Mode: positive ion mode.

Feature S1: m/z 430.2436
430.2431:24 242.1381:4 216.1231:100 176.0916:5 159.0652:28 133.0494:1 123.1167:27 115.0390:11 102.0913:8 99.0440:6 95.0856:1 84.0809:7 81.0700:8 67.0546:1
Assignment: Composition C21H36NO8+; not identified further. RT 189 s.
Peaks:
- 430.2431: C21H36NO8+ (precursor)
- 242.1381: C12H20NO4+
- 216.1231: C10H18NO4+
- 176.0916: C7H14NO4+
- 159.0652: C7H11O4+
- 123.1167: C9H15+
- 115.0390: C5H7O3+
- 102.0913: C5H12NO+
- 99.0440: C5H7O2+
- 84.0809: C5H10N+
- 81.0700: C6H9+

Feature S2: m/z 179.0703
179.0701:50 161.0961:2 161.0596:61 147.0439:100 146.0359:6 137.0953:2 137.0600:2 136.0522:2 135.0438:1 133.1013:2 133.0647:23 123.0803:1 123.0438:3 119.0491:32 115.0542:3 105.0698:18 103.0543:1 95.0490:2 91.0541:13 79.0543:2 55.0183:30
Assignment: Level 2: Coniferyl aldehyde | C10H10O3 | [M+H]+ | c1cc(C=CC=O)cc(OC)c1O No standard was run, so an isomer is possible. RT 190 s.
Peaks:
- 179.0701: C10H11O3+ (precursor)
- 161.0596: C10H9O2+
- 147.0439: C9H7O2+ coumaroyl acylium
- 137.0600: C8H9O2+
- 133.0647: C9H9O+
- 123.0438: C7H7O2+ (piece *c1ccc(O)c(OC)c1)
- 119.0491: C8H7O+
- 115.0542: C9H7+
- 105.0698: C8H9+
- 103.0543: C8H7+
- 95.0490: C6H7O+
- 91.0541: C7H7+ benzyl/tropylium
- 55.0183: C3H3O+

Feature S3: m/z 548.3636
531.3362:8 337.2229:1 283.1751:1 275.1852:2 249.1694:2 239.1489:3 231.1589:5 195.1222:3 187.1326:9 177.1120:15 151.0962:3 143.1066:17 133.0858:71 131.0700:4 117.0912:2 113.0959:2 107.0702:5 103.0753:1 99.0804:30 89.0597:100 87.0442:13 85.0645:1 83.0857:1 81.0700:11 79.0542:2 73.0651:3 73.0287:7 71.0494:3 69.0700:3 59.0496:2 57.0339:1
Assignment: Ion C24H54NO12+, likely [M+NH4]+ of C24H50O12; structure open. RT 202 s.
Peaks:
- 531.3362: C24H51O12+
- 231.1589: C12H23O4+
- 187.1326: C10H19O3+
- 177.1120: C8H17O4+
- 143.1066: C8H15O2+
- 133.0858: C6H13O3+
- 107.0702: C4H11O3+
- 99.0804: C6H11O+
- 89.0597: C4H9O2+
- 87.0442: C4H7O2+
- 81.0700: C6H9+
- 73.0287: C3H5O2+

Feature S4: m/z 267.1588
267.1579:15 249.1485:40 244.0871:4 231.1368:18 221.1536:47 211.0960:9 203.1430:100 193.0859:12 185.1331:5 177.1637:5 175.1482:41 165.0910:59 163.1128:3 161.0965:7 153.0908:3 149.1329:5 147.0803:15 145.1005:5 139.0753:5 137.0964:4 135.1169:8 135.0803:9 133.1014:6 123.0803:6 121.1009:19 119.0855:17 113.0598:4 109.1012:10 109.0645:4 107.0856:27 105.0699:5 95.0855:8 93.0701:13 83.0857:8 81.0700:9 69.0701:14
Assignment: Composition C15H23O4+; not identified further. RT 208 s.
Peaks:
- 267.1579: C15H23O4+ (precursor)
- 249.1485: C15H21O3+
- 221.1536: C14H21O2+
- 211.0960: C11H15O4+
- 203.1430: C14H19O+
- 193.0859: C11H13O3+
- 185.1331: C14H17+
- 177.1637: C13H21+
- 175.1482: C13H19+
- 165.0910: C10H13O2+
- 161.0965: C11H13O+
- 149.1329: C11H17+
- 147.0803: C10H11O+
- 145.1005: C11H13+
- 139.0753: C8H11O2+
- 135.1169: C10H15+
- 135.0803: C9H11O+
- 133.1014: C10H13+
- 123.0803: C8H11O+
- 121.1009: C9H13+
- 119.0855: C9H11+
- 113.0598: C6H9O2+
- 109.1012: C8H13+
- 109.0645: C7H9O+
- 107.0856: C8H11+
- 105.0699: C8H9+
- 95.0855: C7H11+
- 93.0701: C7H9+
- 83.0857: C6H11+
- 81.0700: C6H9+
- 69.0701: C5H9+

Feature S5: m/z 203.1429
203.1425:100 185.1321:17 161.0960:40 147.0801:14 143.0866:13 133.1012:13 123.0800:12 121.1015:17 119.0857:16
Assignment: Composition C14H19O+; not identified further. RT 209 s.
Peaks:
- 203.1425: C14H19O+ (precursor)
- 185.1321: C14H17+
- 161.0960: C11H13O+
- 147.0801: C10H11O+
- 133.1012: C10H13+
- 123.0800: C8H11O+
- 121.1015: C9H13+
- 119.0857: C9H11+

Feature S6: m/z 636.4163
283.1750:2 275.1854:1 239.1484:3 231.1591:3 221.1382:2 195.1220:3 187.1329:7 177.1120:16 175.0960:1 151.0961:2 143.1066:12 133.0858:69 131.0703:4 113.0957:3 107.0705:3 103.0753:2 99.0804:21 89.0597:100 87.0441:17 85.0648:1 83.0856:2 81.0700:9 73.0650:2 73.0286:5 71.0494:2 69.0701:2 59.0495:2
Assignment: Ion C28H62NO14+, likely [M+NH4]+ of C28H58O14; structure open. RT 211 s.
Peaks:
- 187.1329: C10H19O3+
- 177.1120: C8H17O4+
- 143.1066: C8H15O2+
- 133.0858: C6H13O3+
- 131.0703: C6H11O3+
- 99.0804: C6H11O+
- 89.0597: C4H9O2+
- 87.0441: C4H7O2+
- 81.0700: C6H9+
- 73.0286: C3H5O2+

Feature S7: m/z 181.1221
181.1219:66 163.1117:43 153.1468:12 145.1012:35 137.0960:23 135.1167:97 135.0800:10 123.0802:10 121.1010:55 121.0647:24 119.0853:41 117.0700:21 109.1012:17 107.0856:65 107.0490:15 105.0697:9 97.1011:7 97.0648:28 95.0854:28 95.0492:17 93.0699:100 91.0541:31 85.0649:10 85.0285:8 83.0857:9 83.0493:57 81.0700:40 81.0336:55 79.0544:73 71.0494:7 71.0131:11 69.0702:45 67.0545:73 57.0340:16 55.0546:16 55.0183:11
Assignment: Composition C11H17O2+; not identified further. RT 213 s.
Peaks:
- 181.1219: C11H17O2+ (precursor)
- 163.1117: C11H15O+
- 145.1012: C11H13+
- 137.0960: C9H13O+
- 135.1167: C10H15+
- 135.0800: C9H11O+
- 123.0802: C8H11O+
- 121.1010: C9H13+
- 121.0647: C8H9O+
- 119.0853: C9H11+
- 117.0700: C9H9+
- 109.1012: C8H13+
- 107.0856: C8H11+
- 107.0490: C7H7O+
- 105.0697: C8H9+
- 97.1011: C7H13+
- 97.0648: C6H9O+
- 95.0854: C7H11+
- 95.0492: C6H7O+
- 93.0699: C7H9+
- 91.0541: C7H7+
- 85.0649: C5H9O+
- 85.0285: C4H5O2+
- 83.0857: C6H11+
- 83.0493: C5H7O+
- 81.0700: C6H9+
- 81.0336: C5H5O+
- 79.0544: C6H7+
- 71.0494: C4H7O+
- 71.0131: C3H3O2+
- 69.0702: C5H9+
- 67.0545: C5H7+
- 57.0340: C3H5O+
- 55.0546: C4H7+
- 55.0183: C3H3O+

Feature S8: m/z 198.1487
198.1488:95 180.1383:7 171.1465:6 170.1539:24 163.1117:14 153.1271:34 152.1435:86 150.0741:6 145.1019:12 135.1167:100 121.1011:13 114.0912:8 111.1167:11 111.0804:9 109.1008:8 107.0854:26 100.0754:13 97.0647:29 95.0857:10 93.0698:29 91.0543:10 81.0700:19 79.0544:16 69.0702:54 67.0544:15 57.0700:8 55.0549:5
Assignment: Composition C11H20NO2+; not identified further. RT 216 s.
Chance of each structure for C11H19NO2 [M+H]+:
- azacyclododecane-2,12-dione, O=C1CCCCCCCCCC(=O)N1 (11%)
- not listed (89%)
Peaks:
- 198.1488: C11H20NO2+ (precursor)
- 180.1383: C11H18NO+
- 170.1539: C10H20NO+
- 163.1117: C11H15O+
- 153.1271: C10H17O+
- 152.1435: C10H18N+
- 145.1019: C11H13+
- 135.1167: C10H15+
- 121.1011: C9H13+
- 114.0912: C6H12NO+
- 111.1167: C8H15+
- 111.0804: C7H11O+
- 109.1008: C8H13+
- 107.0854: C8H11+
- 100.0754: C5H10NO+
- 97.0647: C6H9O+
- 95.0857: C7H11+
- 93.0698: C7H9+
- 91.0543: C7H7+
- 81.0700: C6H9+
- 79.0544: C6H7+
- 69.0702: C5H9+
- 67.0544: C5H7+
- 57.0700: C4H9+
- 55.0549: C4H7+

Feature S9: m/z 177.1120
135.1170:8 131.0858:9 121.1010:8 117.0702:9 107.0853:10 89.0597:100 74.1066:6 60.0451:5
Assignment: Composition C8H17O4+; not identified further. RT 222 s.
Peaks:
- 89.0597: C4H9O2+

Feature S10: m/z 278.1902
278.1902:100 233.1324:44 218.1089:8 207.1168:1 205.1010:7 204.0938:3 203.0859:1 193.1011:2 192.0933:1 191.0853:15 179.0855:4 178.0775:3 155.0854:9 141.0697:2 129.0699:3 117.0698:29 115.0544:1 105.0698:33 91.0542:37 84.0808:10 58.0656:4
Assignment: [M+H]+, C20H23N, CN(C)CCC=C1c2ccccc2CCc2ccccc21, Amitriptyline [level 2] A positional isomer or stereoisomer could give the same spectrum. RT 266 s.
Peaks:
- 278.1902: C20H24N+ (precursor)
- 233.1324: C18H17+
- 218.1089: C17H14+•
- 207.1168: C16H15+ (piece *C=C1c2ccccc2CCc2ccccc21)
- 205.1010: C16H13+ (piece *C=C1c2ccccc2CCc2ccccc21)
- 193.1011: C15H13+
- 191.0853: C15H11+
- 179.0855: C14H11+
- 155.0854: C12H11+
- 141.0697: C11H9+
- 129.0699: C10H9+
- 117.0698: C9H9+
- 115.0544: C9H7+
- 105.0698: C8H9+
- 91.0542: C7H7+ benzyl/tropylium
- 84.0808: C5H10N+
- 58.0656: C3H8N+ dimethyliminium

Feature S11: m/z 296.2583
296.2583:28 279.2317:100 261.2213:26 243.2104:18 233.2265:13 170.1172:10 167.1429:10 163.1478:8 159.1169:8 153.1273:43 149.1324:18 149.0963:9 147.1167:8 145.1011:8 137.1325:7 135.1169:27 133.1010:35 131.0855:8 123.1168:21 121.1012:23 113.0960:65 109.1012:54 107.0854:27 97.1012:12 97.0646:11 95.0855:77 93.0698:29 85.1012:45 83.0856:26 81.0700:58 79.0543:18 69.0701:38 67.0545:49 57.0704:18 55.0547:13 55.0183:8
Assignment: Composition C18H34NO2+; not identified further. RT 284 s.
Peaks:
- 296.2583: C18H34NO2+ (precursor)
- 279.2317: C18H31O2+
- 261.2213: C18H29O+
- 243.2104: C18H27+
- 233.2265: C17H29+
- 170.1172: C9H16NO2+
- 167.1429: C11H19O+
- 163.1478: C12H19+
- 159.1169: C12H15+
- 153.1273: C10H17O+
- 149.1324: C11H17+
- 149.0963: C10H13O+
- 147.1167: C11H15+
- 145.1011: C11H13+
- 137.1325: C10H17+
- 135.1169: C10H15+
- 133.1010: C10H13+
- 131.0855: C10H11+
- 123.1168: C9H15+
- 121.1012: C9H13+
- 113.0960: C7H13O+
- 109.1012: C8H13+
- 107.0854: C8H11+
- 97.1012: C7H13+
- 97.0646: C6H9O+
- 95.0855: C7H11+
- 93.0698: C7H9+
- 85.1012: C6H13+
- 83.0856: C6H11+
- 81.0700: C6H9+
- 79.0543: C6H7+
- 69.0701: C5H9+
- 67.0545: C5H7+
- 57.0704: C4H9+
- 55.0547: C4H7+
- 55.0183: C3H3O+

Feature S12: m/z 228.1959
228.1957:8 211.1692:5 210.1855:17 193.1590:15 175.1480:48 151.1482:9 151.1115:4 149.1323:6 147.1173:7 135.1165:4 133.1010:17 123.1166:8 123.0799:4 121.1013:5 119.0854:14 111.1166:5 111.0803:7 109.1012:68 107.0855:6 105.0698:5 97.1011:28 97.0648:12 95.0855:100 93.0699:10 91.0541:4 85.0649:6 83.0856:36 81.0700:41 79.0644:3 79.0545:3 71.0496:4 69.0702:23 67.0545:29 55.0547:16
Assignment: Composition C13H26NO2+; not identified further. RT 286 s.
Peaks:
- 228.1957: C13H26NO2+ (precursor)
- 211.1692: C13H23O2+
- 210.1855: C13H24NO+
- 193.1590: C13H21O+
- 175.1480: C13H19+
- 151.1482: C11H19+
- 151.1115: C10H15O+
- 149.1323: C11H17+
- 147.1173: C11H15+
- 133.1010: C10H13+
- 123.1166: C9H15+
- 121.1013: C9H13+
- 119.0854: C9H11+
- 111.1166: C8H15+
- 111.0803: C7H11O+
- 109.1012: C8H13+
- 107.0855: C8H11+
- 105.0698: C8H9+
- 97.1011: C7H13+
- 97.0648: C6H9O+
- 95.0855: C7H11+
- 93.0699: C7H9+
- 85.0649: C5H9O+
- 83.0856: C6H11+
- 81.0700: C6H9+
- 71.0496: C4H7O+
- 69.0702: C5H9+
- 67.0545: C5H7+
- 55.0547: C4H7+

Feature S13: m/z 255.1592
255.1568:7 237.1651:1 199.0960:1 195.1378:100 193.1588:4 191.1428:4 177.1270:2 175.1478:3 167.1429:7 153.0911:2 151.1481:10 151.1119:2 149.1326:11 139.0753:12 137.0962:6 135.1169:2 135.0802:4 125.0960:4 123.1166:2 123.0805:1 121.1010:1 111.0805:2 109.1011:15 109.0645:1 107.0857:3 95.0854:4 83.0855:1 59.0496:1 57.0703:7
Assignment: Ion C14H23O4+, likely [M+H]+ of C14H22O4; structure open. RT 289 s.
Peaks:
- 255.1568: C14H23O4+ (precursor)
- 195.1378: C12H19O2+
- 193.1588: C13H21O+
- 191.1428: C13H19O+
- 167.1429: C11H19O+
- 151.1481: C11H19+
- 149.1326: C11H17+
- 139.0753: C8H11O2+
- 137.0962: C9H13O+
- 109.1011: C8H13+
- 57.0703: C4H9+

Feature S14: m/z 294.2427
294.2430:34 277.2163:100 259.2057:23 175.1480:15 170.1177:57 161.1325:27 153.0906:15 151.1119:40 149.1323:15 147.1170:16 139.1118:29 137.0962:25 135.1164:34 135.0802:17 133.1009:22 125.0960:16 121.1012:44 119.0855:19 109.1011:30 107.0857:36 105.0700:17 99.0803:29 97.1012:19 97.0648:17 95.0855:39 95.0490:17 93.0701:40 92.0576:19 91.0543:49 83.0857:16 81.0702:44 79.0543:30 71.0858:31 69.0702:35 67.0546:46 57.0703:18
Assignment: Composition C18H32NO2+; not identified further. RT 292 s.
Peaks:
- 294.2430: C18H32NO2+ (precursor)
- 277.2163: C18H29O2+
- 259.2057: C18H27O+
- 175.1480: C13H19+
- 170.1177: C9H16NO2+
- 161.1325: C12H17+
- 153.0906: C9H13O2+
- 151.1119: C10H15O+
- 149.1323: C11H17+
- 147.1170: C11H15+
- 139.1118: C9H15O+
- 137.0962: C9H13O+
- 135.1164: C10H15+
- 135.0802: C9H11O+
- 133.1009: C10H13+
- 125.0960: C8H13O+
- 121.1012: C9H13+
- 119.0855: C9H11+
- 109.1011: C8H13+
- 107.0857: C8H11+
- 105.0700: C8H9+
- 99.0803: C6H11O+
- 97.1012: C7H13+
- 97.0648: C6H9O+
- 95.0855: C7H11+
- 95.0490: C6H7O+
- 93.0701: C7H9+
- 91.0543: C7H7+
- 83.0857: C6H11+
- 81.0702: C6H9+
- 79.0543: C6H7+
- 71.0858: C5H11+
- 69.0702: C5H9+
- 67.0546: C5H7+
- 57.0703: C4H9+

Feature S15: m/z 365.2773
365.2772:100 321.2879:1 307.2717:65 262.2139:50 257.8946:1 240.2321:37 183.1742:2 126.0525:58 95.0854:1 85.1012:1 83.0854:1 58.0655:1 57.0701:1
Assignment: Lauramidopropyl betaine, CCCCCCCCCCCC(=O)NCCC[N+](C)(C)CC(=O)[O-] or a close isomer (C19H38N2O3, [M+Na]+). RT 298 s.
Chance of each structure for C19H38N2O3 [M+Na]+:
- Lauramidopropyl betaine, CCCCCCCCCCCC(=O)NCCC[N+](C)(C)CC(=O)[O-] (94%)
- not listed (6%)
Peaks:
- 365.2772: C19H38N2NaO3+ (precursor)
- 307.2717: C17H36N2NaO+
- 262.2139: C15H29NNaO+
- 240.2321: C15H30NO+
- 126.0525: C4H9NNaO2+

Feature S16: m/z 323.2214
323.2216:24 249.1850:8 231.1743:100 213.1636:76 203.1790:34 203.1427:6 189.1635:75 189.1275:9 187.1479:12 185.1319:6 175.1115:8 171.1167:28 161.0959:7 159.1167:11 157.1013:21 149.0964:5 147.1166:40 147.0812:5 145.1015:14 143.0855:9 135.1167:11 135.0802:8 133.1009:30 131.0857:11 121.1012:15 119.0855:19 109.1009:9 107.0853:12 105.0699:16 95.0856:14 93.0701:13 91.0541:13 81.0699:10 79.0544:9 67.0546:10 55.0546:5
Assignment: Composition C19H31O4+; not identified further. RT 300 s.
Peaks:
- 323.2216: C19H31O4+ (precursor)
- 249.1850: C16H25O2+
- 231.1743: C16H23O+
- 213.1636: C16H21+
- 203.1790: C15H23+
- 203.1427: C14H19O+
- 189.1635: C14H21+
- 189.1275: C13H17O+
- 187.1479: C14H19+
- 175.1115: C12H15O+
- 171.1167: C13H15+
- 161.0959: C11H13O+
- 159.1167: C12H15+
- 157.1013: C12H13+
- 149.0964: C10H13O+
- 147.1166: C11H15+
- 147.0812: C10H11O+
- 145.1015: C11H13+
- 143.0855: C11H11+
- 135.1167: C10H15+
- 135.0802: C9H11O+
- 133.1009: C10H13+
- 131.0857: C10H11+
- 121.1012: C9H13+
- 119.0855: C9H11+
- 109.1009: C8H13+
- 107.0853: C8H11+
- 105.0699: C8H9+
- 95.0856: C7H11+
- 93.0701: C7H9+
- 91.0541: C7H7+
- 81.0699: C6H9+
- 79.0544: C6H7+
- 67.0546: C5H7+
- 55.0546: C4H7+

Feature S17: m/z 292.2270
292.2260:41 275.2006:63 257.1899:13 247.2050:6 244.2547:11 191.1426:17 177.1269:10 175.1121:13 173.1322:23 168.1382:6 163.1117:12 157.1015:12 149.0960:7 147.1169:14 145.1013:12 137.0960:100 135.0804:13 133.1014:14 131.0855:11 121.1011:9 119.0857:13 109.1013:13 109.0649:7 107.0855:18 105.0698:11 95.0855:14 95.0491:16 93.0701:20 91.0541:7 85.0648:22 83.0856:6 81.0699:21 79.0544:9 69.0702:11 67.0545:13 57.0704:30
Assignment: Tentative composition C18H30NO2+. RT 308 s.
Peaks:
- 292.2260: C18H30NO2+ (precursor)
- 275.2006: C18H27O2+
- 257.1899: C18H25O+
- 247.2050: C17H27O+
- 191.1426: C13H19O+
- 177.1269: C12H17O+
- 175.1121: C12H15O+
- 173.1322: C13H17+
- 168.1382: C10H18NO+
- 163.1117: C11H15O+
- 157.1015: C12H13+
- 149.0960: C10H13O+
- 147.1169: C11H15+
- 145.1013: C11H13+
- 137.0960: C9H13O+
- 135.0804: C9H11O+
- 133.1014: C10H13+
- 131.0855: C10H11+
- 121.1011: C9H13+
- 119.0857: C9H11+
- 109.1013: C8H13+
- 109.0649: C7H9O+
- 107.0855: C8H11+
- 105.0698: C8H9+
- 95.0855: C7H11+
- 95.0491: C6H7O+
- 93.0701: C7H9+
- 91.0541: C7H7+
- 85.0648: C5H9O+
- 83.0856: C6H11+
- 81.0699: C6H9+
- 79.0544: C6H7+
- 69.0702: C5H9+
- 67.0545: C5H7+
- 57.0704: C4H9+

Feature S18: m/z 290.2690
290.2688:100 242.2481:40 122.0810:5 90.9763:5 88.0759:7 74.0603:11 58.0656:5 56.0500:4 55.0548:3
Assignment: Composition C16H36NO3+; not identified further. Likely class: Organonitrogen compounds. RT 310 s.
Peaks:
- 290.2688: C16H36NO3+ (precursor)
- 242.2481: C15H32NO+
- 122.0810: C4H12NO3+
- 88.0759: C4H10NO+
- 74.0603: C3H8NO+
- 58.0656: C3H8N+
- 56.0500: C3H6N+
- 55.0548: C4H7+

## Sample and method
Source given for the study: environmental samples
MS platform: Q Exactive
Method: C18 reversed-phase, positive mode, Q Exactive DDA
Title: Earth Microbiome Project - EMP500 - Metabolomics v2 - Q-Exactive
